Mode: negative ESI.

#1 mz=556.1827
59.014:1 94.030:3 108.022:3 111.009:1 123.009:3 124.017:20[C6H4O3-•] 146.037:1 159.045:4 171.045:3 172.053:13[C11H8O2-•] 187.040:9[C11H7O3-] 188.048:3 199.041:1 215.035:4 216.043:44[C12H8O4-•] 217.046:1 257.082:5[C15H13O4-] 269.046:1 270.077:1 310.072:1 352.119:100[C20H18NO5-] 353.124:4
C28H30NO11-; most likely C28H31NO11 as [M-H]-. No structure assigned. CE 27.5.

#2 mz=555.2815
55.019:2 57.035:1 59.014:100[C2H3O2-] 71.014:21[C3H3O2-] 73.030:10[C3H5O2-] 83.014:4 85.030:11[C4H5O2-] 87.009:1 89.025:6[C3H5O3-] 95.014:2 99.009:3 101.025:17[C4H5O3-] 111.009:1 113.025:8[C5H5O3-] 119.035:2 143.035:1 161.046:4[C6H9O5-] 469.281:8[C25H41O8- loss of C3H2O3] 495.260:1 513.270:2 555.281:92[C28H43O11- precursor]
C28H43O11-; most likely C28H44O11 as [M-H]-. No structure assigned. CE 27.5.

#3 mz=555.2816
57.035:5 59.014:100[C2H3O2-] 71.014:20[C3H3O2-] 73.030:24[C3H5O2-] 83.014:7[C4H3O2-] 83.050:1 85.030:5[C4H5O2-] 89.025:8[C3H5O3-] 99.009:1[C4H3O3-] 101.025:21[C4H5O3-] 113.025:10[C5H5O3-] 119.035:3[C4H7O4-] 125.025:1[C6H5O3-] 131.035:2 143.035:2[C6H7O4-] 149.046:2 161.046:6[C6H9O5-] 179.057:1 203.058:1 307.228:6 333.209:1 351.219:4 451.272:1[C25H39O7-] 469.284:1 555.282:20[C28H43O11- precursor]
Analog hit: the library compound | C=C1C(OC2OC(CO)C(O)C(O)C2O)CC2C(C)(C)C(O)CCC2(C)C1CCC(C)=CCOC(=O)CC(=O)O | [M-H]- | delta -14.0157 | -CH2. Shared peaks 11, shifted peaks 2. Ion C28H43O11-, neutral C28H44O11. Probably one CH2 fewer (demethylated form or lower homolog); the site is not known. The formula is firmer than the structure. CE 27.5.

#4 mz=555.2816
55.019:1 57.035:2 59.014:100[C2H3O2-] 69.035:1 71.014:18[C3H3O2-] 73.030:9[C3H5O2-] 83.014:3[C4H3O2-] 83.050:1 85.030:8[C4H5O2-] 89.025:5[C3H5O3-] 99.009:1[C4H3O3-] 101.025:11[C4H5O3-] 111.082:1 113.025:9[C5H5O3-] 119.035:1[C4H7O4-] 161.046:6[C6H9O5-] 191.145:2 203.057:2 203.144:1 261.221:1 273.187:4 277.220:2 289.217:1 307.228:8 351.217:11 451.272:6[C25H39O7-] 469.283:6[C25H41O8- loss of C3H2O3] 555.282:15[C28H43O11- precursor]
Level 3: related to the [M-H]- ion of a known compound, C=C1C(OC2OC(CO)C(O)C(O)C2O)CC2C(C)(C)C(O)CCC2(C)C1CCC(C)=CCOC(=O)CC(=O)O, with -CH2 (-14.0157 Da). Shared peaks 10, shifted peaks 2. Likely C28H44O11, observed as [M-H]-. Likely change: one CH2 fewer (demethylated form or lower homolog). The link is tentative. CE 27.5.

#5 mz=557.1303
59.014:65[C2H3O2-] 60.017:6 71.014:14[C3H3O2-] 73.030:7[C3H5O2-] 85.030:6[C4H5O2-] 89.024:4 99.009:3 101.025:7[C4H5O3-] 113.025:8[C5H5O3-] 137.024:6[C7H5O3-] 161.046:4 167.035:9[C8H7O4-] 190.027:4 284.033:4 298.048:7 308.232:4 309.041:18[C17H9O6-] 311.077:3 324.064:11[C18H12O6-•] 351.218:3 352.059:10 352.221:5 353.104:6[C20H17O6-] 381.098:100[C21H17O7-] 382.102:4 452.274:3 470.285:3 521.106:8
C27H25O13-; most likely C27H26O13 as [M-H]-. No structure assigned. CE 27.5.

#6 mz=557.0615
59.014:1 65.003:1 96.960:1 110.001:3 133.030:2 135.045:3 136.988:2 137.996:1 153.019:1 164.983:2 165.991:4 177.019:1 199.040:2 214.027:1 227.035:3 228.043:2 271.026:5 299.020:20 300.028:45[C15H8O7-•] 301.032:2 313.034:1 314.043:9 315.051:100[C16H11O7-] 316.054:5 395.168:1 477.104:89[C22H21O12- loss of SO3] 478.105:5 557.061:13[C22H21O15S- precursor]
C22H21O15S-; most likely C22H22O15S as [M-H]-. No structure assigned. Class: Flavonoids. CE 27.5.

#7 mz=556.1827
94.030:2 108.022:2 111.009:1 118.043:1 123.009:3 124.017:19[C6H4O3-•] 125.025:1 146.038:1 159.045:3 161.025:1 171.045:3 172.053:13[C11H8O2-•] 187.040:9[C11H7O3-] 188.048:4 199.040:1 215.035:3 216.043:38[C12H8O4-•] 217.047:1 253.051:1 257.082:6[C15H13O4-] 268.062:1 270.078:1 352.119:100[C20H18NO5-] 353.123:5 394.091:2 468.143:1 556.187:1[C28H30NO11- precursor]
C28H30NO11-; most likely C28H31NO11 as [M-H]-. No structure assigned. CE 27.5.

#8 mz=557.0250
59.013:3 69.051:4 71.013:3 79.956:15 96.959:9 110.001:9 111.009:11[C5H3O3-] 135.045:5[C8H7O2-] 137.996:5 139.004:18 151.004:4 153.018:3 165.991:11 166.998:4 236.979:4 239.035:4 241.002:3 254.981:3 299.019:4 300.028:54[C15H8O7-•] 301.035:100[C15H9O7-] 302.039:6 315.051:93[C16H11O7-] 316.056:4 380.992:61[C15H9O10S-] 381.996:3 395.008:4[C16H11O10S-] 477.066:34
C21H17O16S-; most likely C21H18O16S as [M-H]-. No structure assigned. CE 27.5.
Possible structures for C21H18O16S [M-H]- (probability): O=C(O)C1OC(Oc2c(O)cc(O)c3c(=O)cc(-c4ccc(OS(=O)(=O)O)c(O)c4)oc23)C(O)C(O)C1O (in silico) (6%); O=C(O)C1OC(Oc2c(O)cc(O)c3c(=O)cc(-c4ccc(O)c(OS(=O)(=O)O)c4)oc23)C(O)C(O)C1O (in silico) (4%); not listed (90%)

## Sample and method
Organism listed for the study: Scutellaria barbata
MS platform: Q Exactive
Data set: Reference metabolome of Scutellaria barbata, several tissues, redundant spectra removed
